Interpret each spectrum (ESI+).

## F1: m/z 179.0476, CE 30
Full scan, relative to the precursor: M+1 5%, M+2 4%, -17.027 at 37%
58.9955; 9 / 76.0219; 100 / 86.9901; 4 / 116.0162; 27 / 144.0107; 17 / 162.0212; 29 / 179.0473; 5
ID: [M+H]+ of Cys-gly (C5H10N2O3S); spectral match. C(N=C(O)C(N)CS)C(=O)O. Eluted at 2.5 min.
Peaks: 58.9955 C2H3S+ | 76.0219 C2H6NS+ | 86.9901 C3H3OS+ (loss of C2H8N2O2) | 116.0162 C4H6NOS+ (loss of CH5NO2) | 144.0107 C5H6NO2S+ (loss of H2O + NH3) | 162.0212 C5H8NO3S+ (loss of NH3) | 179.0473 C5H11N2O3S+ precursor

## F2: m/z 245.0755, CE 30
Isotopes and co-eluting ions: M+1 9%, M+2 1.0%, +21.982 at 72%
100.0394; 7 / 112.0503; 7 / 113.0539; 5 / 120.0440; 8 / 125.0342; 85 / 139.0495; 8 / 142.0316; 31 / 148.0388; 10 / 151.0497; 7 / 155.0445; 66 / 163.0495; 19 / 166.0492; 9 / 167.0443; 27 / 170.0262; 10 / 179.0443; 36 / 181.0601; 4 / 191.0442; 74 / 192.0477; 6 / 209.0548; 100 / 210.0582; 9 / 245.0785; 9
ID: Neutral formula C9H12N2O6 ([M+H]+); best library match Pseudouridine, SMILES O=c1[nH]cc(C2OC(CO)C(O)C2O)c(=O)[nH]1. Eluted at 2.4 min.
Peaks: 100.0394 C4H6NO2+ | 120.0440 C7H6NO+ | 125.0342 C5H5N2O2+ | 139.0495 C6H7N2O2+ | 148.0388 C8H6NO2+ (loss of CH7NO4) | 151.0497 C7H7N2O2+ (loss of C2H6O4) | 155.0445 C6H7N2O3+ (loss of C3H6O3) | 163.0495 C8H7N2O2+ (loss of CH6O4) | 166.0492 C8H8NO3+ (loss of CH5NO3) | 167.0443 C7H7N2O3+ (loss of C2H6O3) | 179.0443 C8H7N2O3+ (loss of CH6O3) | 181.0601 C8H9N2O3+ (loss of CH2O2 + H2O) | 191.0442 C9H7N2O3+ (loss of 3 H2O) | 209.0548 C9H9N2O4+ (loss of 2 H2O) | 245.0785 C9H13N2O6+ precursor

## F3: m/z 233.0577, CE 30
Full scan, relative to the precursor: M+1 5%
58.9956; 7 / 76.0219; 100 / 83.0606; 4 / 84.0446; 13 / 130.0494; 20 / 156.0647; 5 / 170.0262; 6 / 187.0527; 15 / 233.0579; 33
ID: The ion is C8H13N2O4S+. (p = 1.00). Eluted at 2.6 min.
Peaks: 58.9956 C2H3S+ | 76.0219 C2H6NS+ | 83.0606 C4H7N2+ | 84.0446 C4H6NO+ | 130.0494 C5H8NO3+ | 156.0647 C7H10NO3+ (loss of CH3NOS) | 170.0262 C7H8NO2S+ (loss of CH5NO2) | 187.0527 C7H11N2O2S+ (loss of CH2O2) | 233.0579 C8H13N2O4S+ precursor

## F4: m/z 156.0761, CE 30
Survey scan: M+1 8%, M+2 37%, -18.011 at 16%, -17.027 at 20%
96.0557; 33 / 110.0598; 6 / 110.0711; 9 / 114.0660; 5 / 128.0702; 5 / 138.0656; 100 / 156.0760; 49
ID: Ion C6H10N3O2+, likely [M+H]+ of C6H9N3O2; structure open. (p = 0.97). Eluted at 3.3 min.
Peaks: 96.0557 C4H6N3+ (loss of C2H4O2) | 110.0711 C5H8N3+ (loss of CH2O2) | 114.0660 C4H8N3O+ (loss of C2H2O) | 138.0656 C6H8N3O+ (loss of H2O) | 156.0760 C6H10N3O2+ precursor
Structure candidates for C6H9N3O2 [M+H]+, most likely first: 0.23 3-(2-amino-1H-imidazol-5-yl)propanoic acid, Nc1ncc(CCC(=O)O)[nH]1 | 0.77 not listed

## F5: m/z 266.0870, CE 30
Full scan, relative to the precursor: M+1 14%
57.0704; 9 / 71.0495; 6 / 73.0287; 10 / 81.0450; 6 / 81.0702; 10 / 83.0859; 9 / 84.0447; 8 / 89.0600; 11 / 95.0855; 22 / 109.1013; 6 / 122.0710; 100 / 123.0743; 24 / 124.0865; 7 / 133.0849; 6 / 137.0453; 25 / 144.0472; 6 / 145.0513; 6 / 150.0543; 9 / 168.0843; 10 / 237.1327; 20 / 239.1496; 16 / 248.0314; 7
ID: Best formula C10H11N5O4 as [M+H]+; not identified further. Eluted at 3.0 min.
Peaks: 57.0704 C4H9+ | 71.0495 C4H7O+ | 73.0287 C3H5O2+ | 81.0450 C4H5N2+ | 81.0702 C6H9+ | 84.0447 C4H6NO+ | 89.0600 C4H9O2+ | 95.0855 C7H11+ | 122.0710 C6H8N3+ | 124.0865 C6H10N3+ | 137.0453 C5H5N4O+ | 145.0513 C7H5N4+ | 150.0543 C8H8NO2+

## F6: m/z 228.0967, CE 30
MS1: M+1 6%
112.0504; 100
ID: Ion C9H14N3O4+, likely [M+H]+ of C9H13N3O4; structure open. (p = 0.75). Eluted at 2.7 min.
Peaks: 112.0504 C4H6N3O+
Structure candidates for C9H13N3O4 [M+H]+, most likely first: 0.16 Deoxycytidine, N=c1ccn(C2CC(O)C(CO)O2)c(O)n1 | 0.84 not listed

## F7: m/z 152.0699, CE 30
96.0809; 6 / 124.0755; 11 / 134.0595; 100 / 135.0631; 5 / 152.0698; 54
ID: The ion is C8H10NO2+. (p = 1.00). Eluted at 3.2 min.
Peaks: 96.0809 C6H10N+ (loss of C2O2) | 124.0755 C7H10NO+ (loss of CO) | 134.0595 C8H8NO+ (loss of H2O) | 152.0698 C8H10NO2+ precursor

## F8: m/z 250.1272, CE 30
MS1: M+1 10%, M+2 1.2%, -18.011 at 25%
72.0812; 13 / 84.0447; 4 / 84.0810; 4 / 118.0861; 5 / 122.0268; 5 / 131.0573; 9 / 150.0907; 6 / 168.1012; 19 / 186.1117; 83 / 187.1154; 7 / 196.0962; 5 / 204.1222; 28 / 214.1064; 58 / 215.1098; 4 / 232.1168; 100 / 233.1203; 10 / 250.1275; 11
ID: Ion C10H20NO6+, likely [M+H]+ of C10H19NO6; structure open. (p = 0.99). Eluted at 2.4 min.
Peaks: 72.0812 C4H10N+ | 84.0447 C4H6NO+ | 84.0810 C5H10N+ | 118.0861 C5H12NO2+ | 150.0907 C9H12NO+ | 168.1012 C9H14NO2+ (loss of CH6O4) | 186.1117 C9H16NO3+ (loss of CH2O2 + H2O) | 196.0962 C10H14NO3+ (loss of 3 H2O) | 204.1222 C9H18NO4+ (loss of CH2O2) | 214.1064 C10H16NO4+ (loss of 2 H2O) | 232.1168 C10H18NO5+ (loss of H2O) | 250.1275 C10H20NO6+ precursor
Structure candidates for C10H19NO6 [M+H]+, most likely first: 0.14 CC(C)C(NCC1(O)OCC(O)C1O)C(=O)O (in silico) | 0.13 CC(C)C(NCC(=O)C(O)C(O)CO)C(=O)O | 0.04 O=C(O)CCCCNCC1(O)OCC(O)C1O | 0.69 not listed

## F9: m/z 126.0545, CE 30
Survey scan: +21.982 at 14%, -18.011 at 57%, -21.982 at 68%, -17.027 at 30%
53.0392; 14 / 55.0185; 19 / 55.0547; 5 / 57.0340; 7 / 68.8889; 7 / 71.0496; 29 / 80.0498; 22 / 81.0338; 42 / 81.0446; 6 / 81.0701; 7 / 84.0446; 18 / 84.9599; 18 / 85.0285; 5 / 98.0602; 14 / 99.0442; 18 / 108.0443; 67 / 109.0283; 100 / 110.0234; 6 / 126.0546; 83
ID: The ion is C6H8NO2+. (p = 0.99). Eluted at 2.7 min.
Peaks: 53.0392 C4H5+ (loss of C2H3NO2) | 55.0185 C3H3O+ (loss of C3H5NO) | 55.0547 C4H7+ (loss of C2HNO2) | 57.0340 C3H5O+ (loss of C3H3NO) | 71.0496 C4H7O+ (loss of C2HNO) | 80.0498 C5H6N+ (loss of CH2O2) | 81.0338 C5H5O+ (loss of CH3NO) | 84.0446 C4H6NO+ (loss of C2H2O) | 85.0285 C4H5O2+ (loss of C2H3N) | 98.0602 C5H8NO+ (loss of CO) | 99.0442 C5H7O2+ (loss of HCN) | 108.0443 C6H6NO+ (loss of H2O) | 109.0283 C6H5O2+ (loss of NH3) | 110.0234 C5H4NO2+ (loss of CH4) | 126.0546 C6H8NO2+ precursor

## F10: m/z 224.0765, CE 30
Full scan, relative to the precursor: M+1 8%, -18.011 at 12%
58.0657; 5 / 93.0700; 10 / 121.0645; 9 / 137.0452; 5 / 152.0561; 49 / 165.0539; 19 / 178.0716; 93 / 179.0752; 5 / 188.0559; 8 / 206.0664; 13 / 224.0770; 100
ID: Best ion formula, uncertain: C8H10N5O3+. (p = 0.60). Eluted at 3.0 min.
Peaks: 137.0452 C5H5N4O+ (loss of C3H5NO2) | 152.0561 C5H6N5O+ (loss of C3H4O2) | 165.0539 C7H7N3O2+• | 178.0716 C7H8N5O+ (loss of CH2O2) | 188.0559 C8H6N5O+ (loss of 2 H2O) | 206.0664 C8H8N5O2+ (loss of H2O) | 224.0770 C8H10N5O3+ precursor
Structure candidates for C8H9N5O3 [M+H]+, most likely first: 0.13 CC(O)C(=O)Nc1nc2nc[nH]c2c(=O)[nH]1 (in silico) | 0.87 not listed

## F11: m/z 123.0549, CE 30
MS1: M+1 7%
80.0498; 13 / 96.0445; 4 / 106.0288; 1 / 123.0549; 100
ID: [M+H]+ of C6H6N2O: Nicotinamide, NC(=O)c1cccnc1. (p = 0.91). Eluted at 2.6 min.
Peaks: 80.0498 C5H6N+ (loss of HNCO) | 96.0445 C5H6NO+ (loss of HCN) | 106.0288 C6H4NO+ (loss of NH3) | 123.0549 C6H7N2O+ precursor
Structure candidates for C6H6N2O [M+H]+, most likely first: 0.91 Nicotinamide, NC(=O)c1cccnc1 | 0.09 not listed

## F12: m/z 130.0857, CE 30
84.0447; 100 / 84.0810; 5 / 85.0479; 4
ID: Ion C6H12NO2+, likely [M+H]+ of C6H11NO2; structure open. (p = 0.92). Eluted at 2.5 min.
Peaks: 84.0447 C4H6NO+ (loss of C2H6O) | 84.0810 C5H10N+ (loss of CH2O2)
Structure candidates for C6H11NO2 [M+H]+, most likely first: 0.44 Pipecolic acid, O=C(O)C1CCCCN1 | 0.56 not listed

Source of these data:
Organism or sample type: Homo sapiens
Run details: time: 72 h pyruvate deprivation; method: positive mode, HSS T3 reversed phase; genotype: SIRT3 knockdown (shSIRT3); strain: RKO; treatment: nicotinamide 10 mM for 6 h, then pyruvate deprivation; material: colorectal cancer cells
Project: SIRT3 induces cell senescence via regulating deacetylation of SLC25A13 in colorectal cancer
